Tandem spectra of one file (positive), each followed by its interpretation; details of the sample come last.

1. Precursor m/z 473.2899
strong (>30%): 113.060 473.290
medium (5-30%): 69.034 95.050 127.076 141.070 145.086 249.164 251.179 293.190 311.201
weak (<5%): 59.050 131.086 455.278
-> Ion formula C28H41O6+; adduct and structure open. RT = 6.0 min.
Peaks: 59.050 C3H7O+ | 69.034 C4H5O+ | 95.050 C6H7O+ | 113.060 C6H9O2+ | 127.076 C7H11O2+ | 131.086 C10H11+ | 141.070 C11H9+ | 145.086 C7H13O3+ | 249.164 C19H21+ | 251.179 C19H23+ | 293.190 C21H25O+ | 311.201 C21H27O2+ | 455.278 C28H39O5+ loss of H2O | 473.290 precursor

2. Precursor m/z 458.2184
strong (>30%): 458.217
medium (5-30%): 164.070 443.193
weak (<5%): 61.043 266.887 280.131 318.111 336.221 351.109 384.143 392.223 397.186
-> Unknown. RT = 5.4 min

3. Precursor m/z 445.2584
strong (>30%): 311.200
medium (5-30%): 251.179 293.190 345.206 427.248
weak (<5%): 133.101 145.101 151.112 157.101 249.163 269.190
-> Ion formula C26H37O6+; adduct and structure open. RT = 5.9 min.
Peaks: 251.179 C19H23+ | 293.190 C21H25O+ | 311.200 C21H27O2+ | 345.206 C21H29O4+ | 427.248 C26H35O5+ loss of H2O

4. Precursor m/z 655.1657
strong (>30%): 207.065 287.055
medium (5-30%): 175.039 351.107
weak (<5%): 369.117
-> Ion formula C32H31O15+; adduct and structure open. RT = 5.2 min.
Peaks: 175.039 C10H7O3+ | 207.065 C11H11O4+ | 287.055 C15H11O6+ | 351.107 C17H19O8+

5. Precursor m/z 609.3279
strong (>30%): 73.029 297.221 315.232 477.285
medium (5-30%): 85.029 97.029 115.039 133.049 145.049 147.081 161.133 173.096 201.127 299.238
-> Ion C32H49O11+, likely [M+H]+ of C32H48O11; structure open. RT = 5.6 min.
Peaks: 73.029 C3H5O2+ | 85.029 C4H5O2+ | 97.029 C5H5O2+ | 115.039 C5H7O3+ | 133.049 C5H9O4+ | 145.049 C6H9O4+ | 147.081 C10H11O+ | 161.133 C12H17+ | 173.096 C12H13O+ | 201.127 C14H17O+ | 297.221 C21H29O+ | 299.238 C21H31O+ | 315.232 C21H31O2+ | 477.285 C27H41O7+

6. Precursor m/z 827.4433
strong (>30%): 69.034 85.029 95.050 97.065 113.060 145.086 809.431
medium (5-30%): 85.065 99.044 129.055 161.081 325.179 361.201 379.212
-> Ion C42H67O16+, likely [M+H]+ of C42H66O16; structure open. RT = 5.2 min.
Peaks: 69.034 C4H5O+ | 85.029 C4H5O2+ | 85.065 C5H9O+ | 95.050 C6H7O+ | 97.065 C6H9O+ | 99.044 C5H7O2+ | 113.060 C6H9O2+ | 129.055 C6H9O3+ | 145.086 C7H13O3+ | 161.081 C7H13O4+ | 325.179 C21H25O3+ | 361.201 C21H29O5+ | 379.212 C21H31O6+ | 809.431 C42H65O15+ loss of H2O

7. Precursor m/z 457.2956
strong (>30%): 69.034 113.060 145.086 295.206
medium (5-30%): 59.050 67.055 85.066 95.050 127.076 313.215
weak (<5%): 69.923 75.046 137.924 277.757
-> Ion formula C28H41O5+; adduct and structure open. RT = 5.7 min.
Peaks: 59.050 C3H7O+ | 67.055 C5H7+ | 69.034 C4H5O+ | 85.066 C5H9O+ | 95.050 C6H7O+ | 113.060 C6H9O2+ | 127.076 C7H11O2+ | 145.086 C7H13O3+ | 295.206 C21H27O+ | 313.215 C21H29O2+

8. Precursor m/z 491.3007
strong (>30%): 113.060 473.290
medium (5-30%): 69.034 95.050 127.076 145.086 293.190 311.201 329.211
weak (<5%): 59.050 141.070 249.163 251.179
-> Ion formula C28H43O7+; adduct and structure open. RT = 5.3 min.
Peaks: 69.034 C4H5O+ | 95.050 C6H7O+ | 113.060 C6H9O2+ | 127.076 C7H11O2+ | 145.086 C7H13O3+ | 311.201 C21H27O2+ | 329.211 C21H29O3+ | 473.290 C28H41O6+ loss of H2O

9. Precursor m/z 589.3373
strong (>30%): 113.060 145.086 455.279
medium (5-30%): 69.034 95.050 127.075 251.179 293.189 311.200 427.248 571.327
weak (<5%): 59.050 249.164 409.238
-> Ion formula C33H49O9+; adduct and structure open. RT = 5.9 min.
Peaks: 69.034 C4H5O+ | 95.050 C6H7O+ | 113.060 C6H9O2+ | 127.075 C7H11O2+ | 145.086 C7H13O3+ | 251.179 C19H23+ | 293.189 C21H25O+ | 311.200 C21H27O2+ | 427.248 C26H35O5+ | 455.279 C28H39O5+ | 571.327 C33H47O8+ loss of H2O

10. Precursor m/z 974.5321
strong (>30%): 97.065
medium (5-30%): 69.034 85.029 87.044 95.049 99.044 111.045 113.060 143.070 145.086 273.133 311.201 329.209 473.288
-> Ion C48H80NO19+, likely [M+NH4]+ of C48H76O19; structure open. RT = 5.3 min.
Peaks: 69.034 C4H5O+ | 85.029 C4H5O2+ | 87.044 C4H7O2+ | 95.049 C6H7O+ | 97.065 C6H9O+ | 99.044 C5H7O2+ | 111.045 C6H7O2+ | 113.060 C6H9O2+ | 143.070 C7H11O3+ | 145.086 C7H13O3+ | 273.133 C13H21O6+ | 311.201 C21H27O2+ | 473.288 C28H41O6+

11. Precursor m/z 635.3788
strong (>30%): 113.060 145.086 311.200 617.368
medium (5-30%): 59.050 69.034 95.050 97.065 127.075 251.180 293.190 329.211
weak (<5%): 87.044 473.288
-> Ion C35H55O10+, likely [M+H]+ of C35H54O10; structure open. RT = 5.2 min.
Structure candidates for C35H54O10 [M+H]+, most likely first: COC1CC(OC2CCC3(C)C(=CCC4C3C(OC(C)=O)C(OC(=O)CC(C)C)C3(C)C(C(C)=O)CCC43O)C2)OC(C)C1O (8%) | COC1CC(OC2C(C)OC(OC3CCC4(C)C(=CCC5C4CCC46C(=O)OC(C)C4CCC56O)C3)CC2OC)OC(C)C1O (5%) | something else (87%)
Peaks: 59.050 C3H7O+ | 69.034 C4H5O+ | 87.044 C4H7O2+ | 95.050 C6H7O+ | 97.065 C6H9O+ | 113.060 C6H9O2+ | 127.075 C7H11O2+ | 145.086 C7H13O3+ | 251.180 C19H23+ | 293.190 C21H25O+ | 311.200 C21H27O2+ | 329.211 C21H29O3+ | 473.288 C28H41O6+ | 617.368 C35H53O9+ loss of H2O

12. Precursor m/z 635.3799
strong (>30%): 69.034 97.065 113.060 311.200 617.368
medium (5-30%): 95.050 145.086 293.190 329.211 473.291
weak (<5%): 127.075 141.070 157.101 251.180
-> Ion C35H55O10+, likely [M+H]+ of C35H54O10; structure open. RT = 5.7 min.
Structure candidates for C35H54O10 [M+H]+, most likely first: COC1CC(OC2CCC3(C)C(=CCC4C3C(OC(C)=O)C(OC(=O)CC(C)C)C3(C)C(C(C)=O)CCC43O)C2)OC(C)C1O (8%) | COC1CC(OC2C(C)OC(OC3CCC4(C)C(=CCC5C4CCC46C(=O)OC(C)C4CCC56O)C3)CC2OC)OC(C)C1O (5%) | something else (87%)
Peaks: 69.034 C4H5O+ | 95.050 C6H7O+ | 97.065 C6H9O+ | 113.060 C6H9O2+ | 127.075 C7H11O2+ | 145.086 C7H13O3+ | 251.180 C19H23+ | 293.190 C21H25O+ | 311.200 C21H27O2+ | 329.211 C21H29O3+ | 473.291 C28H41O6+ | 617.368 C35H53O9+ loss of H2O

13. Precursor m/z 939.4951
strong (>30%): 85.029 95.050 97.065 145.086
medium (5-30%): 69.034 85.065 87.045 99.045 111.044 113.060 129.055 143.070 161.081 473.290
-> Ion C48H75O18+, likely [M+H]+ of C48H74O18; structure open. RT = 5.3 min.
Peaks: 69.034 C4H5O+ | 85.029 C4H5O2+ | 85.065 C5H9O+ | 87.045 C4H7O2+ | 95.050 C6H7O+ | 97.065 C6H9O+ | 99.045 C5H7O2+ | 111.044 C6H7O2+ | 113.060 C6H9O2+ | 129.055 C6H9O3+ | 143.070 C7H11O3+ | 145.086 C7H13O3+ | 161.081 C7H13O4+ | 473.290 C28H41O6+

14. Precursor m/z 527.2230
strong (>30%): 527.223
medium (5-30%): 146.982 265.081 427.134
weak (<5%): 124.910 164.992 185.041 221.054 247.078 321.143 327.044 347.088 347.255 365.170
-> No confident match or formula. RT = 5.9 min

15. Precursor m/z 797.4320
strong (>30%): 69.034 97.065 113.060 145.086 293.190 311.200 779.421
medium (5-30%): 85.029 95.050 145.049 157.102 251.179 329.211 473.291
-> Ion C41H65O15+, likely [M+H]+ of C41H64O15; structure open. RT = 5.2 min.
Peaks: 69.034 C4H5O+ | 85.029 C4H5O2+ | 95.050 C6H7O+ | 97.065 C6H9O+ | 113.060 C6H9O2+ | 145.049 C6H9O4+ | 145.086 C7H13O3+ | 157.102 C12H13+ | 251.179 C19H23+ | 293.190 C21H25O+ | 311.200 C21H27O2+ | 329.211 C21H29O3+ | 473.291 C28H41O6+ | 779.421 C41H63O14+ loss of H2O

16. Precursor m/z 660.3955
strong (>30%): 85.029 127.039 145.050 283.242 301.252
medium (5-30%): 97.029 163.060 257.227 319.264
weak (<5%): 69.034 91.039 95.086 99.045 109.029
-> Ion C33H58NO12+, likely [M+NH4]+ of C33H54O12; structure open. RT = 6.0 min.
Peaks: 85.029 C4H5O2+ | 91.039 C3H7O3+ | 97.029 C5H5O2+ | 127.039 C6H7O3+ | 145.050 C6H9O4+ | 163.060 C6H11O5+ | 257.227 C19H29+ | 283.242 C21H31+ | 301.252 C21H33O+ | 319.264 C21H35O2+

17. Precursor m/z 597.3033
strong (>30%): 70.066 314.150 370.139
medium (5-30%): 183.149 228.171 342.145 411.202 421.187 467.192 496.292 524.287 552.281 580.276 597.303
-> Ion C30H41N6O7+, likely [M+H]+ of C30H40N6O7; structure open. RT = 6.1 min.
Peaks: 70.066 C4H8N+ | 183.149 C10H19N2O+ | 228.171 C11H22N3O2+ | 314.150 C17H20N3O3+ | 342.145 C18H20N3O4+ | 370.139 C19H20N3O5+ | 411.202 C22H27N4O4+ | 421.187 C23H25N4O4+ | 467.192 C24H27N4O6+ | 496.292 C27H38N5O4+ | 524.287 C28H38N5O5+ loss of C2H3NO2 | 552.281 C29H38N5O6+ loss of CH3NO | 580.276 C30H38N5O7+ loss of NH3 | 597.303 precursor

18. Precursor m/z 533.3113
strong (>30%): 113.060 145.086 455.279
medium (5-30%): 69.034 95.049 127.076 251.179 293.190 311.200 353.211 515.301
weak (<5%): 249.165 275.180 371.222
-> Ion formula C30H45O8+; adduct and structure open. RT = 6.1 min.
Peaks: 69.034 C4H5O+ | 95.049 C6H7O+ | 113.060 C6H9O2+ | 127.076 C7H11O2+ | 145.086 C7H13O3+ | 251.179 C19H23+ | 293.190 C21H25O+ | 311.200 C21H27O2+ | 353.211 C23H29O3+ | 455.279 C28H39O5+ loss of C2H6O3 | 515.301 C30H43O7+ loss of H2O

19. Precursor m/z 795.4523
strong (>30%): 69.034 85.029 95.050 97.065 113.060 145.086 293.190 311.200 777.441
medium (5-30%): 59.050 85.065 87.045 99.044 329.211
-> Ion C42H67O14+, likely [M+H]+ of C42H66O14; structure open. RT = 5.9 min.
Structure candidates for C42H66O14 [M+H]+, most likely first: Tenacissoside H, CCC(C)C(=O)OC1C2C3(C)CCC(OC4CC(OC)C(OC5OC(C)C(O)C(OC)C5O)C(C)O4)CC3CCC23OC32CCC(C(C)=O)C2(C)C1OC(C)=O (29%) | COC1CC(OC2CCC3(C)C(=CCC45OC(C)C6CCC(=O)C6(C)C(CC43)O5)C2)OC(C)C1OC1CC(OC)C(OC2OC(C)C(O)C(OC)C2O)C(C)O1 (5%) | CCC(C)C(=O)OC1C(OC(C)=O)C2C3(C)CCC(OC4CC(OC)C(OC5OC(C)C(O)C(OC)C5O)C(C)O4)CC3CCC23OC32CCC(C(C)=O)C12C (4%) | something else (62%)
Peaks: 59.050 C3H7O+ | 69.034 C4H5O+ | 85.029 C4H5O2+ | 85.065 C5H9O+ | 87.045 C4H7O2+ | 95.050 C6H7O+ | 97.065 C6H9O+ | 99.044 C5H7O2+ | 113.060 C6H9O2+ | 145.086 C7H13O3+ | 293.190 C21H25O+ | 311.200 C21H27O2+ | 329.211 C21H29O3+ | 777.441 C42H65O13+ loss of H2O

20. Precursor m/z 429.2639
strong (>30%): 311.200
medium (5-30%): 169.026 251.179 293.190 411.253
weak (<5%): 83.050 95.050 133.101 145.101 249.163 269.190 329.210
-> Ion formula C26H37O5+; adduct and structure open. RT = 6.3 min.
Peaks: 251.179 C19H23+ | 293.190 C21H25O+ | 311.200 C21H27O2+ | 411.253 C26H35O4+ loss of H2O

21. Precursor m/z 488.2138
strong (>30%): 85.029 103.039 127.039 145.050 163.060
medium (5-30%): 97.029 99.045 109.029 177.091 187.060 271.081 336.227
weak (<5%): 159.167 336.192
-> Ion C22H34NO11+, likely [M+NH4]+ of C22H30O11; structure open. Class: Saccharolipids. RT = 5.5 min.
Structure candidates for C22H30O11 [M+NH4]+, most likely first: C=CCc1ccc(OC2OC(COC(=O)CC(C)(O)CC(=O)O)C(O)C(O)C2O)c(OC)c1 (in silico) (15%) | something else (85%)
Peaks: 85.029 C4H5O2+ | 97.029 C5H5O2+ | 99.045 C5H7O2+ | 103.039 C4H7O3+ | 109.029 C6H5O2+ | 127.039 C6H7O3+ | 145.050 C6H9O4+ | 163.060 C6H11O5+ | 177.091 C11H13O2+ | 187.060 C8H11O5+ | 271.081 C12H15O7+

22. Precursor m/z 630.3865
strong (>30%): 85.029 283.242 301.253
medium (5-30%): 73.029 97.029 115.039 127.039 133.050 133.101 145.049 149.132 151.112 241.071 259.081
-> Ion C32H56NO11+, likely [M+NH4]+ of C32H52O11; structure open. RT = 5.5 min.
Peaks: 73.029 C3H5O2+ | 85.029 C4H5O2+ | 97.029 C5H5O2+ | 115.039 C5H7O3+ | 127.039 C6H7O3+ | 133.050 C5H9O4+ | 133.101 C10H13+ | 145.049 C6H9O4+ | 149.132 C11H17+ | 151.112 C10H15O+ | 241.071 C11H13O6+ | 259.081 C11H15O7+ | 283.242 C21H31+ | 301.253 C21H33O+

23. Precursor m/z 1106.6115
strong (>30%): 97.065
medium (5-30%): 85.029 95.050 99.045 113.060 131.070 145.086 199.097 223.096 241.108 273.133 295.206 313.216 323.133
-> Ion C54H92NO22+, likely [M+NH4]+ of C54H88O22; structure open. Class: Steroids and steroid derivatives. RT = 6.1 min.
Peaks: 85.029 C4H5O2+ | 95.050 C6H7O+ | 97.065 C6H9O+ | 99.045 C5H7O2+ | 113.060 C6H9O2+ | 131.070 C6H11O3+ | 145.086 C7H13O3+ | 199.097 C10H15O4+ | 223.096 C12H15O4+ | 241.108 C12H17O5+ | 273.133 C13H21O6+ | 295.206 C21H27O+ | 313.216 C21H29O2+ | 323.133 C13H23O9+

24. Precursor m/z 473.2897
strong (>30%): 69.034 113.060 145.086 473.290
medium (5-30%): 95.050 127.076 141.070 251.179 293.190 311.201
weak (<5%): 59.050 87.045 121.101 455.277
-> Ion formula C28H41O6+; adduct and structure open. RT = 5.3 min.
Peaks: 59.050 C3H7O+ | 69.034 C4H5O+ | 87.045 C4H7O2+ | 95.050 C6H7O+ | 113.060 C6H9O2+ | 121.101 C9H13+ | 127.076 C7H11O2+ | 141.070 C11H9+ | 145.086 C7H13O3+ | 251.179 C19H23+ | 293.190 C21H25O+ | 311.201 C21H27O2+ | 473.290 precursor

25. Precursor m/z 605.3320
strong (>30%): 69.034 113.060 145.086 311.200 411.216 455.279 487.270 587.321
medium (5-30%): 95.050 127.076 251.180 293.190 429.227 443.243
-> Ion C33H49O10+, likely [M+H]+ of C33H48O10; structure open. RT = 6.1 min.
Peaks: 69.034 C4H5O+ | 95.050 C6H7O+ | 113.060 C6H9O2+ | 127.076 C7H11O2+ | 145.086 C7H13O3+ | 251.180 C19H23+ | 293.190 C21H25O+ | 311.200 C21H27O2+ | 411.216 C25H31O5+ | 429.227 C25H33O6+ | 443.243 C26H35O6+ | 455.279 C28H39O5+ | 487.270 C28H39O7+ | 587.321 C33H47O9+ loss of H2O

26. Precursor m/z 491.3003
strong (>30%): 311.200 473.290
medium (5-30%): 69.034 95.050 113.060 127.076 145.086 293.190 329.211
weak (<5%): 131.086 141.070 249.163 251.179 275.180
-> Ion formula C28H43O7+; adduct and structure open. Class: Steroids and steroid derivatives. RT = 5.9 min.
Peaks: 69.034 C4H5O+ | 95.050 C6H7O+ | 113.060 C6H9O2+ | 127.076 C7H11O2+ | 145.086 C7H13O3+ | 311.200 C21H27O2+ | 329.211 C21H29O3+ | 473.290 C28H41O6+ loss of H2O

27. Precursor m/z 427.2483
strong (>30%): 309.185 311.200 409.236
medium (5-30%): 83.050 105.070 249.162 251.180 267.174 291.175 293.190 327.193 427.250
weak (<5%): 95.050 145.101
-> Ion formula C26H35O5+; adduct and structure open. RT = 6.1 min.
Peaks: 83.050 C5H7O+ | 95.050 C6H7O+ | 105.070 C8H9+ | 145.101 C11H13+ | 251.180 C19H23+ | 267.174 C19H23O+ | 291.175 C21H23O+ | 293.190 C21H25O+ | 309.185 C21H25O2+ | 311.200 C21H27O2+ | 409.236 C26H33O4+ loss of H2O | 427.250 precursor

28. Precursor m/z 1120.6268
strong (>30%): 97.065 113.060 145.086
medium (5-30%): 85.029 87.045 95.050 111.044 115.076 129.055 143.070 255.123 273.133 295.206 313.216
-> Ion C55H94NO22+, likely [M+NH4]+ of C55H90O22; structure open. Class: Steroids and steroid derivatives. RT = 6.2 min.
Structure candidates for C55H90O22 [M+NH4]+, most likely first: COC1CC(OC2CCC3(C)C(=CCC4C3C(OC(C)=O)C(OC(=O)CC(C)C)C3(C)C(C(C)O)CCC43O)C2)OC(C)C1OC1CC(OC)C(OC2OC(C)C(OC3OC(CO)C(O)C(O)C3O)C(OC)C2O)C(C)O1 (in silico) (7%) | COC1CC(OC2CCC3(C)C(=CCC4C3CC(O)C3(C)C(C(C)=O)CCC43O)C2)OC(C)C1OC1CC(OC)C(OC2CC(OC)C(OC3OC(C)C(OC4OC(CO)C(O)C(O)C4O)C(OC)C3O)C(C)O2)C(C)O1 (in silico) (3%) | something else (90%)
Peaks: 85.029 C4H5O2+ | 87.045 C4H7O2+ | 95.050 C6H7O+ | 97.065 C6H9O+ | 111.044 C6H7O2+ | 113.060 C6H9O2+ | 115.076 C6H11O2+ | 129.055 C6H9O3+ | 143.070 C7H11O3+ | 145.086 C7H13O3+ | 255.123 C13H19O5+ | 273.133 C13H21O6+ | 295.206 C21H27O+ | 313.216 C21H29O2+

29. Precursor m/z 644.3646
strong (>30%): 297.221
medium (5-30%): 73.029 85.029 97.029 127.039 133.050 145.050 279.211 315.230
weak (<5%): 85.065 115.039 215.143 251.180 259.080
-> Ion C32H54NO12+, likely [M+NH4]+ of C32H50O12; structure open. Class: Steroids and steroid derivatives. RT = 5.2 min.
Peaks: 73.029 C3H5O2+ | 85.029 C4H5O2+ | 97.029 C5H5O2+ | 115.039 C5H7O3+ | 127.039 C6H7O3+ | 133.050 C5H9O4+ | 145.050 C6H9O4+ | 279.211 C21H27+ | 297.221 C21H29O+

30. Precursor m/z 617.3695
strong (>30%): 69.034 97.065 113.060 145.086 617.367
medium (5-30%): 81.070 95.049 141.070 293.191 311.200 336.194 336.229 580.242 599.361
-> Ion formula C35H53O9+; adduct and structure open. RT = 5.7 min.
Peaks: 69.034 C4H5O+ | 81.070 C6H9+ | 95.049 C6H7O+ | 97.065 C6H9O+ | 113.060 C6H9O2+ | 141.070 C11H9+ | 145.086 C7H13O3+ | 293.191 C21H25O+ | 311.200 C21H27O2+ | 336.229 C20H32O4+• | 599.361 C35H51O8+ loss of H2O | 617.367 precursor

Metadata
Source: Stapelia gigantea
Mass spectrometer: Orbitrap Fusion
Setting: botanical garden, adult live plants
Material: leaf
Data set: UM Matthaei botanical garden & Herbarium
Tags: Plant peptides
